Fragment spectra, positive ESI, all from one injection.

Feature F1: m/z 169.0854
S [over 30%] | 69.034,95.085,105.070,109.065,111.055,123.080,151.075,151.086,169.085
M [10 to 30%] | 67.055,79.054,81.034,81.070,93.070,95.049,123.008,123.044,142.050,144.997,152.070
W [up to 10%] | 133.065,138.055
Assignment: Ion C9H13O3+, likely [M+H]+ of C9H12O3; structure open. Estimated probability 0.92. RT = 0.4 min.
Annotated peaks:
67.055: C5H7+
69.034: C4H5O+
79.054: C6H7+ (C3H6O3 lost)
81.034: C5H5O+ (C4H8O2 lost)
81.070: C6H9+ (C3H4O3 lost)
93.070: C7H9+ (C2H4O3 lost)
95.049: C6H7O+ (C3H6O2 lost)
95.085: C7H11+ (C2H2O3 lost)
105.070: C8H9+ (CH2O2 + H2O lost)
109.065: C7H9O+ (C2H4O2 lost)
123.044: C7H7O2+ (C2H6O lost)
123.080: C8H11O+ (CH2O2 lost)
133.065: C9H9O+ (2 H2O lost)
151.075: C9H11O2+ (H2O lost)
169.085: precursor

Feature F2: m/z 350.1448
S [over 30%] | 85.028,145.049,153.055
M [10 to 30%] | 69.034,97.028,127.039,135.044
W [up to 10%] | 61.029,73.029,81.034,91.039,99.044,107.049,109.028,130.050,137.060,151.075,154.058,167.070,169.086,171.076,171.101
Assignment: Ion C14H24NO9+, likely [M+NH4]+ of C14H20O9; structure open. Estimated probability 0.99. RT = 0.4 min.
Possible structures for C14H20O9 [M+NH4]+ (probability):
OCC1OC(OCC(O)c2ccc(O)c(O)c2)C(O)C(O)C1O (in silico): 0.13
OCC1OC(OCCc2cc(O)c(O)c(O)c2)C(O)C(O)C1O: 0.12
not listed: 0.75
Annotated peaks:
61.029: C2H5O2+
69.034: C4H5O+
73.029: C3H5O2+
81.034: C5H5O+
85.028: C4H5O2+
91.039: C3H7O3+
97.028: C5H5O2+
99.044: C5H7O2+
107.049: C7H7O+
109.028: C6H5O2+
127.039: C6H7O3+
135.044: C8H7O2+
145.049: C6H9O4+
153.055: C8H9O3+
169.086: C9H13O3+

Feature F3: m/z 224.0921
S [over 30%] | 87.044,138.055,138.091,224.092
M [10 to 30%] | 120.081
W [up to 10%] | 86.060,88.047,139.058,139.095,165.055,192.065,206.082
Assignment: Ion C11H14NO4+, likely [M+H]+ of C11H13NO4; structure open. Estimated probability 0.84. RT = 0.4 min.
Annotated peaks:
87.044: C4H7O2+
120.081: C8H10N+
138.055: C7H8NO2+ (C4H6O2 lost)
138.091: C8H12NO+ (C3H2O3 lost)
192.065: C10H10NO3+ (CH4O lost)
224.092: precursor

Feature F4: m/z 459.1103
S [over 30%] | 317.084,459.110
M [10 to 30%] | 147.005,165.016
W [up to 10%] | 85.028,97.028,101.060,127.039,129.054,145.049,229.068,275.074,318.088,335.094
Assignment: Ion C17H24NaO13+, likely [M+Na]+ of C17H24O13; structure open. Estimated probability 0.96. RT = 0.4 min.
Annotated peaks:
85.028: C4H5O2+
97.028: C5H5O2+
101.060: C5H9O2+
127.039: C6H7O3+
129.054: C6H9O3+
145.049: C6H9O4+
147.005: C6H4NaO3+
165.016: C6H6NaO4+
229.068: C8H14NaO6+
275.074: C9H16NaO8+
317.084: C11H18NaO9+
335.094: C11H20NaO10+
459.110: precursor

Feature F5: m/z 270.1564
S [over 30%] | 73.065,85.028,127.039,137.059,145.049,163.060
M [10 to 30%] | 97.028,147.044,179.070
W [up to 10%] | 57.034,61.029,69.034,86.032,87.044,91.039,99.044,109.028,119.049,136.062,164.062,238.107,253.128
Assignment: Ion C10H24NO7+, likely [M+NH4]+ of C10H20O7; structure open. Estimated probability 0.95. RT = 0.4 min.
Possible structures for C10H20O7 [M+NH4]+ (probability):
2,3-Butanediol glucoside, CC(O)C(C)OC1OC(CO)C(O)C(O)C1O: 0.08
2-(3-hydroxybutoxy)-6-(hydroxymethyl)oxane-3,4,5-triol, CC(O)CCOC1OC(CO)C(O)C(O)C1O: 0.05
not listed: 0.87
Annotated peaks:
57.034: C3H5O+
61.029: C2H5O2+
69.034: C4H5O+
73.065: C4H9O+
85.028: C4H5O2+
87.044: C4H7O2+
91.039: C3H7O3+
97.028: C5H5O2+
99.044: C5H7O2+
109.028: C6H5O2+
119.049: C8H7O+
127.039: C6H7O3+
145.049: C6H9O4+
147.044: C9H7O2+
253.128: C10H21O7+ (NH3 lost)

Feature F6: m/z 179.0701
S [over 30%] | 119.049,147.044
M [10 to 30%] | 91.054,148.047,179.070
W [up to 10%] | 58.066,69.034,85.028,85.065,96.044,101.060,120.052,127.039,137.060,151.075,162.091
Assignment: Ion formula C10H11O3+; adduct and structure open. Estimated probability 1.00. RT = 0.4 min.
Annotated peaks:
85.028: C4H5O2+ (C6H6O lost)
91.054: C7H7+ (C3H4O3 lost)
119.049: C8H7O+ (C2H4O2 lost)
147.044: C9H7O2+ (CH4O lost)
151.075: C9H11O2+ (CO lost)
179.070: precursor

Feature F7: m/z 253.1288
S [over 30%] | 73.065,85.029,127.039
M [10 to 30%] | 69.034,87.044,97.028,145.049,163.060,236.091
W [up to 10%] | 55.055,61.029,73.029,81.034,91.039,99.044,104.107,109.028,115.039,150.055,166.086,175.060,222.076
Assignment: Ion C10H21O7+, likely [M+H]+ of C10H20O7; structure open. Estimated probability 0.95. RT = 0.4 min.
Annotated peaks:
55.055: C4H7+
61.029: C2H5O2+
69.034: C4H5O+
73.029: C3H5O2+
73.065: C4H9O+
81.034: C5H5O+
85.029: C4H5O2+
87.044: C4H7O2+
91.039: C3H7O3+
97.028: C5H5O2+
99.044: C5H7O2+
109.028: C6H5O2+
115.039: C5H7O3+
127.039: C6H7O3+
163.060: C6H11O5+ (C4H10O2 lost)
175.060: C7H11O5+ (C3H10O2 lost)

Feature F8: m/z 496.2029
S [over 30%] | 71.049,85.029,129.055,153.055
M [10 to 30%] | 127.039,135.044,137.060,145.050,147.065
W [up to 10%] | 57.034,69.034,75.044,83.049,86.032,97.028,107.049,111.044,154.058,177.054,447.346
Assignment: Ion C20H34NO13+, likely [M+NH4]+ of C20H30O13; structure open. Likely class: Organooxygen compounds. Estimated probability 0.98. RT = 0.4 min.
Annotated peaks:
57.034: C3H5O+
69.034: C4H5O+
71.049: C4H7O+
75.044: C3H7O2+
83.049: C5H7O+
85.029: C4H5O2+
97.028: C5H5O2+
107.049: C7H7O+
111.044: C6H7O2+
127.039: C6H7O3+
129.055: C6H9O3+
135.044: C8H7O2+
145.050: C6H9O4+
147.065: C6H11O4+
153.055: C8H9O3+
177.054: C10H9O3+

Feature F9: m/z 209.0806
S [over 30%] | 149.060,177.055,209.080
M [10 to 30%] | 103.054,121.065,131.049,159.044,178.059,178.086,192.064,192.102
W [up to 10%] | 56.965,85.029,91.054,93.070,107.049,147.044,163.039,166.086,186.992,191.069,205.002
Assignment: Ion formula C11H13O4+; adduct and structure open. May be an in-source fragment. Estimated probability 1.00. RT = 0.4 min.
Annotated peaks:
85.029: C4H5O2+
91.054: C7H7+
93.070: C7H9+
103.054: C8H7+
107.049: C7H7O+
131.049: C9H7O+ (C2H6O3 lost)
147.044: C9H7O2+ (C2H6O2 lost)
149.060: C9H9O2+ (C2H4O2 lost)
159.044: C10H7O2+ (CH6O2 lost)
163.039: C9H7O3+ (C2H6O lost)
177.055: C10H9O3+ (CH4O lost)
191.069: C11H11O3+ (H2O lost)
209.080: precursor

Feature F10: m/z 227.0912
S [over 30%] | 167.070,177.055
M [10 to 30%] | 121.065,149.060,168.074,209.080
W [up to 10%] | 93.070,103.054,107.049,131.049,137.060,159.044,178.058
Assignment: Ion formula C11H15O5+; adduct and structure open. Estimated probability 1.00. RT = 0.5 min.
Annotated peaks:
131.049: C9H7O+ (C2H8O4 lost)
149.060: C9H9O2+ (C2H6O3 lost)
159.044: C10H7O2+ (CH8O3 lost)
167.070: C9H11O3+ (C2H4O2 lost)
177.055: C10H9O3+ (CH6O2 lost)
209.080: C11H13O4+ (H2O lost)

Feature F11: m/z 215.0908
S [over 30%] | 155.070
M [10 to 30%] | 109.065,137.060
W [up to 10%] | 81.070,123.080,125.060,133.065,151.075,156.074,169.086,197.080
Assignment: Ion formula C10H15O5+; adduct and structure open. Estimated probability 1.00. RT = 0.5 min.
Annotated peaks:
81.070: C6H9+
109.065: C7H9O+
123.080: C8H11O+ (C2H4O4 lost)
125.060: C7H9O2+ (C3H6O3 lost)
151.075: C9H11O2+ (CH2O2 + H2O lost)
155.070: C8H11O3+ (C2H4O2 lost)
169.086: C9H13O3+ (CH2O2 lost)
197.080: C10H13O4+ (H2O lost)

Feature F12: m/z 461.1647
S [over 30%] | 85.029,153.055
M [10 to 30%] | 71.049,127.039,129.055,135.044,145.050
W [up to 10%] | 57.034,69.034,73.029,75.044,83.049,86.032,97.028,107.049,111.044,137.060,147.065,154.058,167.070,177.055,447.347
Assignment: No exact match. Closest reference: Verbasoside, CC1OC(OC2C(O)C(CO)OC(OCCc3ccc(O)c(O)c3)C2O)C(O)C(O)C1O ([M+H]+ 463.1810), shifted by -2.0157 (-H2). (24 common, 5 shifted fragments) Formula C20H28O12, [M+H]+. The scaffold is a hypothesis. RT = 0.5 min.
Annotated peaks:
57.034: C3H5O+
69.034: C4H5O+
71.049: C4H7O+
73.029: C3H5O2+
75.044: C3H7O2+
83.049: C5H7O+
85.029: C4H5O2+
97.028: C5H5O2+
107.049: C7H7O+
111.044: C6H7O2+
127.039: C6H7O3+
129.055: C6H9O3+
135.044: C8H7O2+
153.055: C8H9O3+
167.070: C9H11O3+
177.055: C10H9O3+

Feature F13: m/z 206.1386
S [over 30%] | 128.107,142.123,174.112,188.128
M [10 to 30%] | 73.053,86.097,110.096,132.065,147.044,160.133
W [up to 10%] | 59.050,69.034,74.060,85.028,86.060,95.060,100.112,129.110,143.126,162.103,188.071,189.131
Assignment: Ion C9H20NO4+, likely [M+H]+ of C9H19NO4; structure open. Likely class: Carboxylic acids and derivatives. Estimated probability 0.95. RT = 0.5 min.
Possible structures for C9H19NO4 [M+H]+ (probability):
CC(C)CC(NC(C)C(O)O)C(=O)O: 0.24
not listed: 0.76
Annotated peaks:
59.050: C3H7O+
69.034: C4H5O+
74.060: C3H8NO+
85.028: C4H5O2+
86.060: C4H8NO+
86.097: C5H12N+
100.112: C6H14N+
110.096: C7H12N+ (C2H8O4 lost)
128.107: C7H14NO+ (C2H6O3 lost)
132.065: C5H10NO3+ (C4H10O lost)
142.123: C8H16NO+ (CH2O2 + H2O lost)
160.133: C8H18NO2+ (CH2O2 lost)
174.112: C8H16NO3+ (CH4O lost)
188.128: C9H18NO3+ (H2O lost)

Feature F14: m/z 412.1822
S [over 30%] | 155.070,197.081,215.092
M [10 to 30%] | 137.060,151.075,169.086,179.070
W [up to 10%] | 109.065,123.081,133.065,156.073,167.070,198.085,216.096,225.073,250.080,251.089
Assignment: Ion C16H30NO11+, likely [M+NH4]+ of C16H26O11; structure open. Estimated probability 0.97. RT = 0.5 min.
Annotated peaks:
109.065: C7H9O+
123.081: C8H11O+
133.065: C9H9O+
151.075: C9H11O2+
155.070: C8H11O3+
167.070: C9H11O3+
169.086: C9H13O3+
179.070: C10H11O3+
197.081: C10H13O4+
215.092: C10H15O5+

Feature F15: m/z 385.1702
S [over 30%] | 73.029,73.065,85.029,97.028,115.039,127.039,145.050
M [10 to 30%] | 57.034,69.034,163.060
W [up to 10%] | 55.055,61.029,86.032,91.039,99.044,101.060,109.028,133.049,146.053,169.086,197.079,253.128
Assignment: Ion C15H29O11+, likely [M+H]+ of C15H28O11; structure open. Estimated probability 0.98. RT = 0.5 min.
Annotated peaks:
57.034: C3H5O+
61.029: C2H5O2+
69.034: C4H5O+
73.029: C3H5O2+
73.065: C4H9O+
85.029: C4H5O2+
91.039: C3H7O3+
97.028: C5H5O2+
99.044: C5H7O2+
101.060: C5H9O2+
109.028: C6H5O2+
115.039: C5H7O3+
127.039: C6H7O3+
133.049: C5H9O4+
145.050: C6H9O4+
163.060: C6H11O5+
169.086: C9H13O3+
253.128: C10H21O7+

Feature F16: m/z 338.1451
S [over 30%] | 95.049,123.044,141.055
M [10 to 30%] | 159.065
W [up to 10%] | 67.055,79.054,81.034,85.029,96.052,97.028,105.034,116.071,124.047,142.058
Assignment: Ion C13H24NO9+, likely [M+NH4]+ of C13H20O9; structure open. Estimated probability 0.99. RT = 0.5 min.
Annotated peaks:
67.055: C5H7+
79.054: C6H7+
85.029: C4H5O2+
95.049: C6H7O+
105.034: C7H5O+
123.044: C7H7O2+
141.055: C7H9O3+
159.065: C7H11O4+

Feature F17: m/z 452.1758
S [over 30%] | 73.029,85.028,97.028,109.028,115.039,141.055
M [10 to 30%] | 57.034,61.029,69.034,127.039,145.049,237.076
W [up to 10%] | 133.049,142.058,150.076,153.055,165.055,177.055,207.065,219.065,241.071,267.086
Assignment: Ion C18H30NO12+, likely [M+NH4]+ of C18H26O12; structure open. Likely class: Organooxygen compounds. Estimated probability 0.99. RT = 0.5 min.
Possible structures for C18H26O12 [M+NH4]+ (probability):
COc1cc(OC2OC(COC3OCC(O)C(O)C3O)C(O)C(O)C2O)ccc1O: 0.30
Capparoside a, COc1cc(O)ccc1OC1OC(COC2OCC(O)C(O)C2O)C(O)C(O)C1O: 0.11
not listed: 0.59
Annotated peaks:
57.034: C3H5O+
61.029: C2H5O2+
69.034: C4H5O+
73.029: C3H5O2+
85.028: C4H5O2+
97.028: C5H5O2+
109.028: C6H5O2+
115.039: C5H7O3+
127.039: C6H7O3+
133.049: C5H9O4+
141.055: C7H9O3+
145.049: C6H9O4+
150.076: C5H12NO4+
153.055: C8H9O3+
165.055: C9H9O3+
177.055: C10H9O3+
207.065: C11H11O4+
219.065: C12H11O4+
237.076: C12H13O5+
241.071: C11H13O6+

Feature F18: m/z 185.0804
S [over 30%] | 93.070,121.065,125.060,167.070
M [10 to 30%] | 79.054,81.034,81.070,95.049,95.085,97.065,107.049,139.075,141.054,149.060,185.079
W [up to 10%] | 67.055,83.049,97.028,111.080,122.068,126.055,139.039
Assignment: Ion formula C9H13O4+; adduct and structure open. Estimated probability 0.98. RT = 0.5 min.
Annotated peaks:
67.055: C5H7+
79.054: C6H7+
81.034: C5H5O+
81.070: C6H9+
83.049: C5H7O+
93.070: C7H9+ (C2H4O4 lost)
95.049: C6H7O+ (C3H6O3 lost)
95.085: C7H11+ (C2H2O4 lost)
97.028: C5H5O2+ (C4H8O2 lost)
97.065: C6H9O+ (C3H4O3 lost)
107.049: C7H7O+ (C2H6O3 lost)
111.080: C7H11O+ (C2H2O3 lost)
125.060: C7H9O2+ (C2H4O2 lost)
139.039: C7H7O3+ (C2H6O lost)
139.075: C8H11O2+ (CH2O2 lost)
141.054: C7H9O3+ (C2H4O lost)
149.060: C9H9O2+ (2 H2O lost)
167.070: C9H11O3+ (H2O lost)
185.079: precursor

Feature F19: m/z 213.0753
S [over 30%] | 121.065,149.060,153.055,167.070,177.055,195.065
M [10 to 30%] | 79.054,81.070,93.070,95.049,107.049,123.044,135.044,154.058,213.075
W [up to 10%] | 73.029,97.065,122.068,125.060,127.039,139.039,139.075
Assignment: Ion formula C10H13O5+; adduct and structure open. Estimated probability 1.00. RT = 0.5 min.
Annotated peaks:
73.029: C3H5O2+
79.054: C6H7+
81.070: C6H9+
93.070: C7H9+
95.049: C6H7O+
97.065: C6H9O+
107.049: C7H7O+
123.044: C7H7O2+ (C3H6O3 lost)
125.060: C7H9O2+ (C3H4O3 lost)
127.039: C6H7O3+ (C4H6O2 lost)
135.044: C8H7O2+ (C2H6O3 lost)
139.039: C7H7O3+ (C3H6O2 lost)
139.075: C8H11O2+ (C2H2O3 lost)
149.060: C9H9O2+ (CH2O2 + H2O lost)
153.055: C8H9O3+ (C2H4O2 lost)
167.070: C9H11O3+ (CH2O2 lost)
177.055: C10H9O3+ (2 H2O lost)
195.065: C10H11O4+ (H2O lost)
213.075: precursor

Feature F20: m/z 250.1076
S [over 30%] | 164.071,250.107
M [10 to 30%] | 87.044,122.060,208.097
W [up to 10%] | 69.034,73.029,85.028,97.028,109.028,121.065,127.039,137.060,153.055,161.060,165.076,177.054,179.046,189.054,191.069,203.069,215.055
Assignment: Ion formula C13H16NO4+; adduct and structure open. Estimated probability 0.98. RT = 0.5 min.
Annotated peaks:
69.034: C4H5O+
73.029: C3H5O2+
85.028: C4H5O2+
87.044: C4H7O2+
97.028: C5H5O2+
109.028: C6H5O2+
122.060: C7H8NO+
127.039: C6H7O3+
153.055: C8H9O3+ (C5H7NO lost)
161.060: C10H9O2+ (C3H7NO2 lost)
164.071: C9H10NO2+ (C4H6O2 lost)
177.054: C10H9O3+ (C3H7NO lost)
189.054: C11H9O3+ (C2H7NO lost)
191.069: C11H11O3+ (C2H5NO lost)
203.069: C12H11O3+ (CH5NO lost)
208.097: C11H14NO3+ (C2H2O lost)
250.107: precursor

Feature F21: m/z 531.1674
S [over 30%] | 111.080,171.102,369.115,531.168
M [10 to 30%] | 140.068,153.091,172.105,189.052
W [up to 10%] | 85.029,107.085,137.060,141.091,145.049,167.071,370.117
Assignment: Ion C21H32NaO14+, likely [M+Na]+ of C21H32O14; structure open. Estimated probability 0.95. RT = 0.6 min.
Annotated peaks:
85.029: C4H5O2+
107.085: C8H11+
111.080: C7H11O+
145.049: C6H9O4+
153.091: C9H13O2+
167.071: C9H11O3+
171.102: C9H15O3+
189.052: C9H10NaO3+
369.115: C15H22NaO9+
531.168: precursor

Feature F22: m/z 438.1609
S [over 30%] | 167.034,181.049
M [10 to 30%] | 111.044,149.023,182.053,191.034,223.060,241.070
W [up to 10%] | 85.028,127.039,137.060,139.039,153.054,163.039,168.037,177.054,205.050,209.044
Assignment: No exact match. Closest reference: Geniposide, COC(=O)C1=COC(OC2OC(CO)C(O)C(O)C2O)C2C(CO)=CCC12 ([M+NH4]+ 406.1708), shifted by +31.9898 (+O2). 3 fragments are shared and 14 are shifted. That gives C17H24O12 ([M+NH4]+). The scaffold is a hypothesis. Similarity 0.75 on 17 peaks. RT = 0.6 min.
Annotated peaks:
85.028: C4H5O2+
111.044: C6H7O2+
127.039: C6H7O3+
139.039: C7H7O3+
153.054: C8H9O3+
163.039: C9H7O3+
177.054: C10H9O3+
181.049: C9H9O4+
191.034: C10H7O4+
209.044: C10H9O5+
223.060: C11H11O5+
241.070: C11H13O6+

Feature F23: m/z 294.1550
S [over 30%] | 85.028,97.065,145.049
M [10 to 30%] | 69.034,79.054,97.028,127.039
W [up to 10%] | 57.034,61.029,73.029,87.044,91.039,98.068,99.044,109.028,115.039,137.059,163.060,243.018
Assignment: Ion C12H24NO7+, likely [M+NH4]+ of C12H20O7; structure open. Likely class: Organooxygen compounds. Estimated probability 0.97. RT = 0.6 min.
Possible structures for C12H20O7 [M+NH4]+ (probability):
O=C1CCC(OC2OC(CO)C(O)C(O)C2O)CC1: 0.07
OCC1OC(OC2CC=CCC2O)C(O)C(O)C1O (in silico): 0.06
not listed: 0.87
Annotated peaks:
57.034: C3H5O+
61.029: C2H5O2+
69.034: C4H5O+
73.029: C3H5O2+
79.054: C6H7+
85.028: C4H5O2+
97.028: C5H5O2+
97.065: C6H9O+
99.044: C5H7O2+
109.028: C6H5O2+
115.039: C5H7O3+
127.039: C6H7O3+
145.049: C6H9O4+
163.060: C6H11O5+

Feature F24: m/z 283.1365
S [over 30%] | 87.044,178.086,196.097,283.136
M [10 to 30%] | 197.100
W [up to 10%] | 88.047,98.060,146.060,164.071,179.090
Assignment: Unknown. RT = 0.7 min

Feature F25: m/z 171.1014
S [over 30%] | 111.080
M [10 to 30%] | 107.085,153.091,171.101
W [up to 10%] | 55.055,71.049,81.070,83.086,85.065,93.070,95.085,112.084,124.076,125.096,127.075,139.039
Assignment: Ion formula C9H15O3+; adduct and structure open. Estimated probability 1.00. RT = 0.7 min.
Annotated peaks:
55.055: C4H7+
71.049: C4H7O+
81.070: C6H9+ (C3H6O3 lost)
83.086: C6H11+ (C3H4O3 lost)
85.065: C5H9O+ (C4H6O2 lost)
93.070: C7H9+ (C2H6O3 lost)
107.085: C8H11+ (CH2O2 + H2O lost)
111.080: C7H11O+ (C2H4O2 lost)
125.096: C8H13O+ (CH2O2 lost)
127.075: C7H11O2+ (C2H4O lost)
153.091: C9H13O2+ (H2O lost)
171.101: precursor

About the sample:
Organism or sample type: Mus musculus
MS platform: Q Exactive
Study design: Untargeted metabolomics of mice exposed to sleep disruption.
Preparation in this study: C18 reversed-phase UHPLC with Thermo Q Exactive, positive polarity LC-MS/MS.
Treatment: sleep disruption (group not specified)
Method: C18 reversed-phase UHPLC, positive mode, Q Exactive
Strain: C57BL/6N
Title: ONR MouseStudy
Tags: Sleep disruption
